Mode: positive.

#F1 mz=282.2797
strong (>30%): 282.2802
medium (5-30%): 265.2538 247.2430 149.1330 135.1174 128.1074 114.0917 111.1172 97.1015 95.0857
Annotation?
[M+H]+ of FA 18:1 amide, C18H35NO; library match, given at the level the spectrum supports. Compound class: fatty acid amide. Elutes at 1515 s.
Peak assignments: 95.0857 C7H11+; 97.1015 C7H13+; 111.1172 C8H15+; 114.0917 C6H12NO+; 128.1074 C7H14NO+; 135.1174 C10H15+; 149.1330 C11H17+; 247.2430 C18H31+ (H2O + NH3 lost); 265.2538 C18H33O+ (NH3 lost); 282.2802 C18H36NO+ precursor

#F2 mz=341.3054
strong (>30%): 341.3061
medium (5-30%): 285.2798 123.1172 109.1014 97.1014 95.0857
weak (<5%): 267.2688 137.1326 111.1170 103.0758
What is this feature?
Composition C21H41O3+; not identified further. Class: Glycerolipids. Elutes at 1520 s.
Peak assignments: 95.0857 C7H11+; 97.1014 C7H13+; 103.0758 C5H11O2+; 109.1014 C8H13+; 111.1170 C8H15+; 123.1172 C9H15+; 137.1326 C10H17+; 267.2688 C18H35O+ (C3H6O2 lost); 285.2798 C18H37O2+ (C3H4O lost); 341.3061 C21H41O3+ precursor

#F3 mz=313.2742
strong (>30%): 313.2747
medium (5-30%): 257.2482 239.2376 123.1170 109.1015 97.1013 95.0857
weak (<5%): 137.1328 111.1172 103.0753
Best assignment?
Composition C19H37O3+; not identified further. Class: Glycerolipids. Elutes at 1523 s.
Peak assignments: 95.0857 C7H11+; 97.1013 C7H13+; 103.0753 C5H11O2+; 109.1015 C8H13+; 111.1172 C8H15+; 123.1170 C9H15+; 137.1328 C10H17+; 239.2376 C16H31O+ (C3H6O2 lost); 257.2482 C16H33O2+ (C3H4O lost); 313.2747 C19H37O3+ precursor

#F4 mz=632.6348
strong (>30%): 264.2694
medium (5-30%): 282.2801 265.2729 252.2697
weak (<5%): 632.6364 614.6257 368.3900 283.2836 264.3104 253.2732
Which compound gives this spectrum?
[M+H-H2O]+ of Cer 18:1;O2/24:0, C42H83NO3 (rule-based lipid annotation). Elutes at 1533 s.
Peak assignments: 252.2697 C17H34N+; 264.2694 C18H34N+; 282.2801 C18H36NO+; 632.6364 C42H82NO2+ precursor

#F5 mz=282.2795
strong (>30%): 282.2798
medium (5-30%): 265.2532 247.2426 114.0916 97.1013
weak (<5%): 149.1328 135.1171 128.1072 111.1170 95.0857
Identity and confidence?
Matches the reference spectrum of FA 18:1 amide: C18H35NO, ion [M+H]+. Class: fatty acid amide. Possibly an in-source product of F4. Elutes at 1536 s.
Peak assignments: 95.0857 C7H11+; 97.1013 C7H13+; 111.1170 C8H15+; 114.0916 C6H12NO+; 128.1072 C7H14NO+; 135.1171 C10H15+; 149.1328 C11H17+; 247.2426 C18H31+ (H2O + NH3 lost); 265.2532 C18H33O+ (NH3 lost); 282.2798 C18H36NO+ precursor

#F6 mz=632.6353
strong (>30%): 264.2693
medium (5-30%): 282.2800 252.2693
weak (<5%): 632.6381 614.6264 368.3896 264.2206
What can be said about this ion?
Cer 18:1;O2/24:0, C42H83NO3, [M+H-H2O]+; ceramide by its class-specific fragments. Elutes at 1543 s.
Peak assignments: 252.2693 C17H34N+; 264.2693 C18H34N+; 282.2800 C18H36NO+; 632.6381 C42H82NO2+ precursor

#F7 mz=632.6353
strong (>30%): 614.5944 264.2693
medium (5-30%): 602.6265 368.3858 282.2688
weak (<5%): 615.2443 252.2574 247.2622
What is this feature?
Fragments are those of a ceramide. Mass fits Cer 18:1;O2/24:0, C42H83NO3, as [M+H-H2O]+. Double-bond positions are not determined. Elutes at 1543 s.
Peak assignments: 264.2693 C18H34N+; 602.6265 C41H80NO+ (CH2O lost)

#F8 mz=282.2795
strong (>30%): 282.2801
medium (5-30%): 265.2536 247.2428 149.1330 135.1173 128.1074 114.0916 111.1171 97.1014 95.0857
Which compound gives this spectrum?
C18H35NO, seen as [M+H]+: FA 18:1 amide. The chain is known only by its carbons and double bonds. (fatty acid amide) May be an in-source fragment of F6. Elutes at 1545 s.
Peak assignments: 95.0857 C7H11+; 97.1014 C7H13+; 111.1171 C8H15+; 114.0916 C6H12NO+; 128.1074 C7H14NO+; 135.1173 C10H15+; 149.1330 C11H17+; 247.2428 C18H31+ (H2O + NH3 lost); 265.2536 C18H33O+ (NH3 lost); 282.2801 C18H36NO+ precursor

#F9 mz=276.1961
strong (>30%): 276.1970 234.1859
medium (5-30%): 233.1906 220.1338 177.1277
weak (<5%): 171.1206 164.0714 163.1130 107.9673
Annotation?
Composition C17H26NO2+; not identified further. Elutes at 1555 s.
Peak assignments: 177.1277 C12H17O+ (C5H9NO lost); 220.1338 C13H18NO2+ (C4H8 lost); 233.1906 C16H25O+ (HNCO lost); 234.1859 C15H24NO+ (C2H2O lost); 276.1970 C17H26NO2+ precursor

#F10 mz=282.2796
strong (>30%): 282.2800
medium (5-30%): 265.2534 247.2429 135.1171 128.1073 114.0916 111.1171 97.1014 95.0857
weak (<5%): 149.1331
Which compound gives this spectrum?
Composition C18H36NO+; not identified further. Class: Fatty Acyls. May be an in-source fragment. Elutes at 1556 s.
Peak assignments: 95.0857 C7H11+; 97.1014 C7H13+; 111.1171 C8H15+; 114.0916 C6H12NO+; 128.1073 C7H14NO+; 135.1171 C10H15+; 149.1331 C11H17+; 247.2429 C18H31+ (H2O + NH3 lost); 265.2534 C18H33O+ (NH3 lost); 282.2800 C18H36NO+ precursor

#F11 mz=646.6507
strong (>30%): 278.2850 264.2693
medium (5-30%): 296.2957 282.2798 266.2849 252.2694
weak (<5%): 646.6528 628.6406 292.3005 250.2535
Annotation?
[M+H-H2O]+ of Cer 43:1;O2, C43H85NO3 (rule-based lipid annotation). Elutes at 1557 s.
Peak assignments: 252.2694 C17H34N+; 264.2693 C18H34N+; 266.2849 C18H36N+; 278.2850 C19H36N+; 282.2798 C18H36NO+; 296.2957 C19H38NO+; 646.6528 C43H84NO2+ precursor

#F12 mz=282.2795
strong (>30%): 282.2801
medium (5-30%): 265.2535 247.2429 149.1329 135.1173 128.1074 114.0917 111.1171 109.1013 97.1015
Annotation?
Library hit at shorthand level: FA 18:1 amide | C18H35NO | [M+H]+. (fatty acid amide). Elutes at 1566 s.
Peak assignments: 97.1015 C7H13+; 109.1013 C8H13+; 111.1171 C8H15+; 114.0917 C6H12NO+; 128.1074 C7H14NO+; 135.1173 C10H15+; 149.1329 C11H17+; 247.2429 C18H31+ (H2O + NH3 lost); 265.2535 C18H33O+ (NH3 lost); 282.2801 C18H36NO+ precursor

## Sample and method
Organism or sample type: Homo sapiens
Mass spectrometer: LTQ Orbitrap Velos
Preparation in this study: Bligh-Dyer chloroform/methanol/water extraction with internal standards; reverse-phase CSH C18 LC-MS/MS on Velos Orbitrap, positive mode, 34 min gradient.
This injection: strain: HEK293T-ACE2; treatment: SARS-CoV-2 infection (USA-WA1/2020); material: cells
Project: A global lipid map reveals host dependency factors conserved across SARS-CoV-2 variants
